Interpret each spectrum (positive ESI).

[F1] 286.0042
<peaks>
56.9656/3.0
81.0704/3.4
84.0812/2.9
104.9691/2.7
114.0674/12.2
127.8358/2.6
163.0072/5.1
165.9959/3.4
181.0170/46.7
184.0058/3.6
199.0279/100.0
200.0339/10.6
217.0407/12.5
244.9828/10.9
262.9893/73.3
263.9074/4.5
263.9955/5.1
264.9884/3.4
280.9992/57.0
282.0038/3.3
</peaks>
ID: No annotation. Eluted at 115 s.

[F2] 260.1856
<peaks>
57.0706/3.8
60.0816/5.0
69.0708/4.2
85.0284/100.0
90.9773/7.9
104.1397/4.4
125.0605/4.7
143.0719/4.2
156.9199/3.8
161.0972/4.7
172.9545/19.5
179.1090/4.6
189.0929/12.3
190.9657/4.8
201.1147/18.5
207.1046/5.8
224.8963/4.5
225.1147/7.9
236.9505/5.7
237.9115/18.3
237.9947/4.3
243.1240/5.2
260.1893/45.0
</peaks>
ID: The ion is C13H26NO4+. Eluted at 123 s.
Annotated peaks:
- m/z 60.0816 C3H10N+
- m/z 69.0708 C5H9+
- m/z 85.0284 C4H5O2+
- m/z 125.0605 C7H9O2+

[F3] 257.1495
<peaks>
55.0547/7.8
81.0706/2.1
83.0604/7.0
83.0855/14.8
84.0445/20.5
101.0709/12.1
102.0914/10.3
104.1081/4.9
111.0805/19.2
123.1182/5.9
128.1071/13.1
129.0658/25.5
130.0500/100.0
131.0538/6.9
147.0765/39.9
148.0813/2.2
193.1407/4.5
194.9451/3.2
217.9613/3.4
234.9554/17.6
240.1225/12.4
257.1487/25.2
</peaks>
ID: Likely formula C12H20N2O4 ([M+H]+, ion C12H21N2O4+). Class: Carboxylic acids and derivatives. Eluted at 129 s.
Chance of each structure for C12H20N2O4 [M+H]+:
- 0.17 N(2)-[(2E)-3-methylhex-2-enoyl]-glutamine, CCCC(C)=CC(=O)NC(CCC(N)=O)C(=O)O
- 0.06 5-amino-2-(hept-2-enoylamino)-5-oxopentanoic acid, CCCCC=CC(=O)NC(CCC(N)=O)C(=O)O (in silico)
- 0.77 other
Annotated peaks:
- m/z 55.0547 C4H7+
- m/z 83.0604 C4H7N2+
- m/z 83.0855 C6H11+
- m/z 84.0445 C4H6NO+
- m/z 101.0709 C4H9N2O+
- m/z 102.0914 C5H12NO+
- m/z 111.0805 C7H11O+
- m/z 128.1071 C7H14NO+
- m/z 129.0658 C5H9N2O2+
- m/z 130.0500 C5H8NO3+
- m/z 147.0765 C5H11N2O3+
- m/z 240.1225 C12H18NO4+
- m/z 257.1487 precursor

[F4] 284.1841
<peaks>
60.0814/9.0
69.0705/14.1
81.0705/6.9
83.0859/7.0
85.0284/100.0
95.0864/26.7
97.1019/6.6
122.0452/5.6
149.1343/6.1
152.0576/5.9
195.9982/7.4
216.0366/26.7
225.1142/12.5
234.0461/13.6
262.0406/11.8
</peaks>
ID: The ion is C15H26NO4+. Class: Fatty Acyls. Eluted at 136 s.
Annotated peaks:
- m/z 60.0814 C3H10N+
- m/z 69.0705 C5H9+
- m/z 81.0705 C6H9+
- m/z 83.0859 C6H11+
- m/z 85.0284 C4H5O2+
- m/z 95.0864 C7H11+
- m/z 97.1019 C7H13+
- m/z 122.0452 C3H8NO4+

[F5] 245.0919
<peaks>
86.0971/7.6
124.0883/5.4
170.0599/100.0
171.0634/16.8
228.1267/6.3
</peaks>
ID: Likely formula C13H12N2O3 ([M+H]+, ion C13H13N2O3+). Class: Carboxylic acids and derivatives. Eluted at 153 s.
Chance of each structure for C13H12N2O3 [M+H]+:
- 0.21 2-[3-(1H-indol-2-yl)prop-2-enoylamino]acetic acid, O=C(O)CNC(=O)C=Cc1cc2ccccc2[nH]1
- 0.20 Indolyl-3-acryloylglycine, O=C(O)CNC(=O)C=Cc1c[nH]c2ccccc12
- 0.59 other
Annotated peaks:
- m/z 170.0599 C11H8NO+

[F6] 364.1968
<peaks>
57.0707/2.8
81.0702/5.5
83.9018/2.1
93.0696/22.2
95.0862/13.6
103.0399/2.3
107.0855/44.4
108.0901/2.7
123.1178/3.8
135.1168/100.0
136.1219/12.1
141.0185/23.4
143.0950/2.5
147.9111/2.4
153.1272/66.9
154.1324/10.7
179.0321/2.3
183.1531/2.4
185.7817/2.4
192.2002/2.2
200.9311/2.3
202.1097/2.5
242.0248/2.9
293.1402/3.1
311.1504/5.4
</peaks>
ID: Likely formula C16H26O8 ([M+NH4]+, ion C16H30NO8+). Class: Organooxygen compounds. Eluted at 159 s.
Annotated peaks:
- m/z 81.0702 C6H9+
- m/z 93.0696 C7H9+
- m/z 95.0862 C7H11+
- m/z 107.0855 C8H11+
- m/z 135.1168 C10H15+
- m/z 141.0185 C6H5O4+
- m/z 153.1272 C10H17O+
- m/z 311.1504 C16H23O6+

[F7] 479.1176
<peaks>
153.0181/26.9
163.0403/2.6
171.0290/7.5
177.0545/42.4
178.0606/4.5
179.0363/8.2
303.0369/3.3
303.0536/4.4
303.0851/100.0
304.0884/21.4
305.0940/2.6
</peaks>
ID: The ion is C22H23O12+. Class: Flavonoids. Eluted at 168 s.
Annotated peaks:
- m/z 153.0181 C7H5O4+
- m/z 171.0290 C7H7O5+
- m/z 177.0545 C10H9O3+
- m/z 303.0851 C16H15O6+

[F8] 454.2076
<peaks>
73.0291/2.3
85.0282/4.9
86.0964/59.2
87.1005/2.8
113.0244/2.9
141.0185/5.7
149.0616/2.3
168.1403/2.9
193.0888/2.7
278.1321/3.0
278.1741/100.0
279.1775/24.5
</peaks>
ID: Likely formula C22H31NO9 ([M+H]+, ion C22H32NO9+). Class: Organooxygen compounds. Eluted at 176 s.
Chance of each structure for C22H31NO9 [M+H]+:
- 0.12 O=C(O)C1OC(Oc2cc(CCCCC(=O)N3CCCCC3)ccc2O)C(O)C(O)C1O (in silico)
- 0.10 O=C(O)C1OC(Oc2ccc(CCCCC(=O)N3CCCCC3)cc2O)C(O)C(O)C1O (in silico)
- 0.78 other
Annotated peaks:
- m/z 85.0282 C4H5O2+
- m/z 86.0964 C5H12N+
- m/z 141.0185 C6H5O4+
- m/z 278.1741 C16H24NO3+

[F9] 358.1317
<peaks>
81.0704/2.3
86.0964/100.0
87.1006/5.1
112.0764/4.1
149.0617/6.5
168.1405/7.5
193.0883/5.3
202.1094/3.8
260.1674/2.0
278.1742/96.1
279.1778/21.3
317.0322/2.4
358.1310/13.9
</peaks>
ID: Likely formula C16H23NO6S ([M+H]+, ion C16H24NO6S+). Eluted at 196 s.
Chance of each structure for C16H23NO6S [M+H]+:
- 0.50 Desmethyltetrahydropiperine sulfate, O=C(CCCCc1ccc(O)c(OS(=O)(=O)O)c1)N1CCCCC1
- 0.03 O=C(CCCCc1ccc(OS(=O)(=O)O)c(O)c1)N1CCCCC1 (in silico)
- 0.47 other
Annotated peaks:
- m/z 86.0964 C5H12N+
- m/z 112.0764 C6H10NO+
- m/z 278.1742 C16H24NO3+
- m/z 358.1310 precursor

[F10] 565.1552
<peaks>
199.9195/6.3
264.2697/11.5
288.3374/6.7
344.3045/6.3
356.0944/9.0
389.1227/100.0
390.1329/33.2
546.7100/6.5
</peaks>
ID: Likely formula C26H28O14 ([M+H]+, ion C26H29O14+). Class: Flavonoids. Eluted at 198 s.
Annotated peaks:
- m/z 389.1227 C20H21O8+
- m/z 390.1329 C20H22O8+•

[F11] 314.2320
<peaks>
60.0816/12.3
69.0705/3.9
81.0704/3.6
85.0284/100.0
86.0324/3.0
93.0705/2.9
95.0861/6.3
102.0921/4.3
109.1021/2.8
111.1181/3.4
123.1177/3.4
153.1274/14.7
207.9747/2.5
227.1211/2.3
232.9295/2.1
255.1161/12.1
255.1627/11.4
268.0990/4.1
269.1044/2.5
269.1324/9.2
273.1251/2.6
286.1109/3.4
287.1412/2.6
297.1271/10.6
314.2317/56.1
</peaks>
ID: The ion is C17H32NO4+. Class: Fatty Acyls. Eluted at 200 s.
Annotated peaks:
- m/z 60.0816 C3H10N+
- m/z 85.0284 C4H5O2+
- m/z 95.0861 C7H11+
- m/z 102.0921 C5H12NO+
- m/z 153.1274 C10H17O+
- m/z 314.2317 precursor

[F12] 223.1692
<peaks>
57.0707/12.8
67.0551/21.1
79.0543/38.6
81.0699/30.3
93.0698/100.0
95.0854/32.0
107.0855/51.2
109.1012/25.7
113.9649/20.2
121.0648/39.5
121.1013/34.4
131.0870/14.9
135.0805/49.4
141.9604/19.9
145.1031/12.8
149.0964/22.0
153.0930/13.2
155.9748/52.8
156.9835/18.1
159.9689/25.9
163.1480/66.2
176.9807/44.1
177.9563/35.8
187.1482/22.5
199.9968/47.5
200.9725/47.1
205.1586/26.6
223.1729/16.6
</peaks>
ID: The ion is C14H23O2+. Eluted at 204 s.
Annotated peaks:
- m/z 57.0707 C4H9+
- m/z 67.0551 C5H7+
- m/z 79.0543 C6H7+
- m/z 81.0699 C6H9+
- m/z 93.0698 C7H9+
- m/z 95.0854 C7H11+
- m/z 107.0855 C8H11+
- m/z 109.1012 C8H13+
- m/z 121.0648 C8H9O+
- m/z 121.1013 C9H13+
- m/z 135.0805 C9H11O+
- m/z 149.0964 C10H13O+
- m/z 163.1480 C12H19+
- m/z 187.1482 C14H19+
- m/z 205.1586 C14H21O+

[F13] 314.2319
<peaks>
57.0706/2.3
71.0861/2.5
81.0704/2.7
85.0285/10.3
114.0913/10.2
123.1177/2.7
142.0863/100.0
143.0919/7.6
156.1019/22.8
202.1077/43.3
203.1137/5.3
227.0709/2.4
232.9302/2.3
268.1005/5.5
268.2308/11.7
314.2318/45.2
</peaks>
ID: The ion is C17H32NO4+. Class: Carboxylic acids and derivatives. Eluted at 226 s.
Annotated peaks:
- m/z 85.0285 C4H5O2+
- m/z 114.0913 C6H12NO+
- m/z 142.0863 C7H12NO2+
- m/z 156.1019 C8H14NO2+
- m/z 202.1077 C9H16NO4+
- m/z 314.2318 precursor

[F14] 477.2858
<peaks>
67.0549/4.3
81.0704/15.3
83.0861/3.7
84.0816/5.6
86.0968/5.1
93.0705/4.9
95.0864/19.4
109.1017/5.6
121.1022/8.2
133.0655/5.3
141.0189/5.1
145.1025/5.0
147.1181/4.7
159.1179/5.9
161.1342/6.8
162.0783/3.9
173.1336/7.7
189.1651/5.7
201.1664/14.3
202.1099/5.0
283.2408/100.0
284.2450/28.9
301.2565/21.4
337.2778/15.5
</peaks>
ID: The ion is C27H41O7+. Eluted at 230 s.
Chance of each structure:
- 0.18 CC(OC1OC(C(=O)O)C(O)C(O)C1O)C1CCC2C3CC(O)C4CC(O)CCC4(C)C3CCC12C as [M+H-2H2O]+
- 0.12 CC(=O)C1CCC2C3CCC4CC(OC5OC(C(=O)O)C(O)C(O)C5O)CCC4(C)C3CCC12C as [M+H-H2O]+ (in silico)
- 0.70 other
Annotated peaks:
- m/z 67.0549 C5H7+
- m/z 81.0704 C6H9+
- m/z 93.0705 C7H9+
- m/z 95.0864 C7H11+
- m/z 109.1017 C8H13+
- m/z 133.0655 C9H9O+
- m/z 141.0189 C6H5O4+
- m/z 283.2408 C21H31+

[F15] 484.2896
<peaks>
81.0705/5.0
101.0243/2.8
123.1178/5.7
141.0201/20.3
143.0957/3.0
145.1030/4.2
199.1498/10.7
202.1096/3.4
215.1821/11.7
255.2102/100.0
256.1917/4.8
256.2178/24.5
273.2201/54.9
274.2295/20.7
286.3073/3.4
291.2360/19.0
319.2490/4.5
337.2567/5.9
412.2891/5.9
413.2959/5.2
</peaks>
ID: The ion is C25H42NO8+. Class: Steroids and steroid derivatives. Eluted at 233 s.
Annotated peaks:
- m/z 81.0705 C6H9+
- m/z 255.2102 C19H27+
- m/z 256.1917 C14H26NO3+
- m/z 256.2178 C19H28+•
- m/z 273.2201 C19H29O+
- m/z 274.2295 C19H30O+•
- m/z 319.2490 C17H35O5+
- m/z 337.2567 C17H37O6+

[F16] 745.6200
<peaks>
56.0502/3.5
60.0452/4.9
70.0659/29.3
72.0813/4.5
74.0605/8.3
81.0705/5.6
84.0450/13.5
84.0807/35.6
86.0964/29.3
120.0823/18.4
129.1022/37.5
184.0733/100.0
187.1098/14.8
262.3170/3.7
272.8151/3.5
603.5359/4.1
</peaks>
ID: Fragments are those of a sphingomyelin. Mass fits SM 37:1;O2, C42H85N2O6P, as [M+H]+. Eluted at 242 s.
Annotated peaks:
- m/z 60.0452 C2H6NO+
- m/z 70.0659 C4H8N+
- m/z 72.0813 C4H10N+
- m/z 74.0605 C3H8NO+
- m/z 81.0705 C6H9+
- m/z 84.0450 C4H6NO+
- m/z 84.0807 C5H10N+
- m/z 86.0964 C5H12N+
- m/z 129.1022 C6H13N2O+
- m/z 184.0733 C5H15NO4P+

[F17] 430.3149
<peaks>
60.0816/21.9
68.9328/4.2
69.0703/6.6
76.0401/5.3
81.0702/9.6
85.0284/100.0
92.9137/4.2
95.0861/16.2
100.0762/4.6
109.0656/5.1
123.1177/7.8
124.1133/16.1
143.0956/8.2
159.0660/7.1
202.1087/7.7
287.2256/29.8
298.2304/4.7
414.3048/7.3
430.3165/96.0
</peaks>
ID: Level 3: CAR 16:1;O2 | C23H43NO6 | [M+H]+. Eluted at 246 s.
Annotated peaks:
- m/z 60.0816 C3H10N+
- m/z 69.0703 C5H9+
- m/z 76.0401 C2H6NO2+
- m/z 81.0702 C6H9+
- m/z 85.0284 C4H5O2+
- m/z 95.0861 C7H11+
- m/z 100.0762 C5H10NO+
- m/z 109.0656 C7H9O+
- m/z 123.1177 C9H15+
- m/z 159.0660 C7H11O4+
- m/z 430.3165 precursor

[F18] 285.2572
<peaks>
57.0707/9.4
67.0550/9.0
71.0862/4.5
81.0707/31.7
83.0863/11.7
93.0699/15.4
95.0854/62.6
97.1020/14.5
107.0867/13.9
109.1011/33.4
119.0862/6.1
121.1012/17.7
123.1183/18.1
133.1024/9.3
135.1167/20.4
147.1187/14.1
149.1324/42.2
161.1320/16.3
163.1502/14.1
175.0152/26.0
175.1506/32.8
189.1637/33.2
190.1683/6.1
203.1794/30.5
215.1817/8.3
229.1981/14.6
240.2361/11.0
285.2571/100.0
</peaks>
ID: The ion is C21H33+. Eluted at 248 s.
Chance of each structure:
- 0.30 pregnanediol, CC(O)C1CCC2C3CCC4CC(O)CCC4(C)C3CCC12C as [M+H-2H2O]+
- 0.06 C=C1CCC(=CC=C2CCCC3(C)C(C)CCC23)CC1C as [M+H]+
- 0.03 bolasterone m, CC1CC2CC(O)CCC2(C)C2CCC3(C)C(CCC3(C)O)C12 as [M+H-2H2O]+
- 0.61 other
Annotated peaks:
- m/z 57.0707 C4H9+
- m/z 67.0550 C5H7+
- m/z 71.0862 C5H11+
- m/z 81.0707 C6H9+
- m/z 83.0863 C6H11+
- m/z 93.0699 C7H9+
- m/z 95.0854 C7H11+
- m/z 97.1020 C7H13+
- m/z 109.1011 C8H13+
- m/z 119.0862 C9H11+
- m/z 121.1012 C9H13+
- m/z 135.1167 C10H15+
- m/z 149.1324 C11H17+
- m/z 161.1320 C12H17+
- m/z 189.1637 C14H21+
- m/z 203.1794 C15H23+
- m/z 285.2571 precursor

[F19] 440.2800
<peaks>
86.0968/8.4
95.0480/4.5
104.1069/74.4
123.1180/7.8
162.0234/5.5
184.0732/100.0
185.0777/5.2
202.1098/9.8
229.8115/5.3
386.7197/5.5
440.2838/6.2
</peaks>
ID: Lipid LPC 12:0 (C20H42NO7P, [M+H]+); chains and positions are not fixed. Eluted at 260 s.
Annotated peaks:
- m/z 86.0968 C5H12N+
- m/z 104.1069 C5H14NO+
- m/z 184.0732 C5H15NO4P+

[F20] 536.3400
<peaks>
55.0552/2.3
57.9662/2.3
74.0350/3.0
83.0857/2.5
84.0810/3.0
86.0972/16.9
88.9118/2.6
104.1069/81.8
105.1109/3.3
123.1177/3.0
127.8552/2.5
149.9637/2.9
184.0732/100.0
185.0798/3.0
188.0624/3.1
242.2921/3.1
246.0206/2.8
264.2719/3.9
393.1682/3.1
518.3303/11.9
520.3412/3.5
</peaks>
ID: The ion is best explained as C30H50NO5S+. Eluted at 260 s.
Annotated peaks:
- m/z 86.0972 C5H12N+
- m/z 104.1069 C5H14NO+
- m/z 184.0732 C9H12O4+•
- m/z 518.3303 C30H48NO4S+

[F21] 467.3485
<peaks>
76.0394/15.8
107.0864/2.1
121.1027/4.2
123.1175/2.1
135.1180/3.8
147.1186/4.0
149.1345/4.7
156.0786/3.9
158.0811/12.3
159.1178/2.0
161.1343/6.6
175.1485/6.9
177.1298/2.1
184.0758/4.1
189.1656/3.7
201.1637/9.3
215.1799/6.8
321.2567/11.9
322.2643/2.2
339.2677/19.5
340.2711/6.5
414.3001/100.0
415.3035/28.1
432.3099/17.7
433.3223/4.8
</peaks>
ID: Level 3: C26H43NO5 | [M+NH4]+ | Glycoursodeoxycholic acid or isomer | CC(CCC(=O)NCC(=O)O)C1CCC2C3C(O)CC4CC(O)CCC4(C)C3CCC12C. Belongs to Lipids and lipid-like molecules > Steroids and steroid derivatives. Eluted at 262 s.
Annotated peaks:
- m/z 76.0394 C2H6NO2+
- m/z 158.0811 C7H12NO3+
- m/z 159.1178 C12H15+
- m/z 175.1485 C13H19+
- m/z 201.1637 C15H21+
- m/z 215.1799 C16H23+
- m/z 321.2567 C24H33+
- m/z 339.2677 C24H35O+
- m/z 414.3001 C26H40NO3+
- m/z 432.3099 C26H42NO4+

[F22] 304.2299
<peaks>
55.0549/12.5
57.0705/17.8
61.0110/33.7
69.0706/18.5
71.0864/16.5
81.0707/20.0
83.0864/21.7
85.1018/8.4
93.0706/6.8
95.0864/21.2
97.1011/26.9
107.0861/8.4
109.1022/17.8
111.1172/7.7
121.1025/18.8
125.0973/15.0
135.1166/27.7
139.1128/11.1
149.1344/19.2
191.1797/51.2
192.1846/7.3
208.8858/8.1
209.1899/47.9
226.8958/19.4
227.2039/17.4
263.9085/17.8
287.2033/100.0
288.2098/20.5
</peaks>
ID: The ion is C16H34NO2S+. Eluted at 270 s.
Annotated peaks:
- m/z 55.0549 C4H7+
- m/z 57.0705 C4H9+
- m/z 61.0110 C2H5S+
- m/z 69.0706 C5H9+
- m/z 71.0864 C5H11+
- m/z 81.0707 C6H9+
- m/z 83.0864 C6H11+
- m/z 85.1018 C6H13+
- m/z 93.0706 C7H9+
- m/z 95.0864 C7H11+
- m/z 97.1011 C7H13+
- m/z 107.0861 C8H11+
- m/z 111.1172 C8H15+
- m/z 135.1166 C10H15+
- m/z 191.1797 C14H23+
- m/z 209.1899 C14H25O+
- m/z 287.2033 C16H31O2S+

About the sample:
Source: Homo sapiens
Acquired on: Q Exactive
Preparation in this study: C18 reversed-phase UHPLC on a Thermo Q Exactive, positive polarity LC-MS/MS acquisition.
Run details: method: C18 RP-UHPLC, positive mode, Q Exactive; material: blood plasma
Data set: ONR HumanStudy
Accession: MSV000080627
